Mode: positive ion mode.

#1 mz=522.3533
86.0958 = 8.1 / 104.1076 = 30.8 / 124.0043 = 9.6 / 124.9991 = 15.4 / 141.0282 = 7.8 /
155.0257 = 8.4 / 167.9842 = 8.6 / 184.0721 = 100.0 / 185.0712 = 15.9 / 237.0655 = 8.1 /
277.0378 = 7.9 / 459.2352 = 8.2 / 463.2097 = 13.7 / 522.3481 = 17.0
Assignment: Lipid: LPC 18:1 (C26H52NO7P, [M+H]+). Double-bond position and branching are not determined. Elutes at 414 s.
Annotated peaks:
  86.0958 C5H12N+
  104.1076 C5H14NO+
  124.9991 C2H6O4P+
  184.0721 C5H15NO4P+
  237.0655 C12H14O3P+
  522.3481 C26H53NO7P+ precursor

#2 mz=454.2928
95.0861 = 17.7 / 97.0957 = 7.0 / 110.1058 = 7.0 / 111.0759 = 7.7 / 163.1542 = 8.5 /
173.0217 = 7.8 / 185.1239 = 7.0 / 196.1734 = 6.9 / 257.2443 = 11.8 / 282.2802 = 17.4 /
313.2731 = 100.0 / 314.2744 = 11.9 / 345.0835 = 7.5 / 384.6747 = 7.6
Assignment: Lipid: LPE 16:0 (C21H44NO7P, [M+H]+). The spectrum gives chain length, not branching or attachment site. Elutes at 395 s.
Annotated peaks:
  95.0861 C7H11+
  282.2802 C18H36NO+
  313.2731 C19H37O3+

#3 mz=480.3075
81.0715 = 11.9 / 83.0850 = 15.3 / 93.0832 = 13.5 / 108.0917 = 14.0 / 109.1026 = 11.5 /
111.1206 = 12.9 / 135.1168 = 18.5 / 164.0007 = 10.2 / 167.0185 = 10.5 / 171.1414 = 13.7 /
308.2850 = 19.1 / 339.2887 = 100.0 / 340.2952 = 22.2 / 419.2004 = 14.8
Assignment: Fragments are those of a lysophosphatidylethanolamine. Mass fits LPE 18:1, C23H46NO7P, as [M+H]+. The chain is known only by its carbons and double bonds. Elutes at 406 s.
Annotated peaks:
  83.0850 C6H11+
  135.1168 C10H15+
  339.2887 C21H39O3+

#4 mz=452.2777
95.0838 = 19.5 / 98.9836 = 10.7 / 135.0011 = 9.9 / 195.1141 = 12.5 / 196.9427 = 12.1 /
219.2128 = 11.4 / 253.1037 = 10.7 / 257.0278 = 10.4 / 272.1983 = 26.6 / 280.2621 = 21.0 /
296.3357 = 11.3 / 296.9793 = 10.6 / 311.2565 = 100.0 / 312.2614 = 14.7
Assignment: Fragments are those of a lysophosphatidylethanolamine. Mass fits LPE 16:1, C21H42NO7P, as [M+H]+. Double-bond position and branching are not determined. Elutes at 378 s.
Annotated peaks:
  98.9836 H4O4P+
  195.1141 C8H20O3P+
  272.1983 C18H26NO+
  280.2621 C18H34NO+
  311.2565 C19H35O3+

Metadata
Species named by the depositors: Homo sapiens
Mass spectrometer: maXis
Study design: Clinical bacterial isolates from cystic fibrosis patients were grown on Todd Hewitt agar and profiled by LC-MS. Runs include isolates of several species plus blanks and mixed controls.
Preparation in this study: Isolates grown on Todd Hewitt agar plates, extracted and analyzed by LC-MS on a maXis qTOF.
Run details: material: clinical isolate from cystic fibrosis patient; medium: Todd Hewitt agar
Dataset: CF Strains Todd Hewitt Agar
Keywords: Cystic fibrosis, bacterial isolates
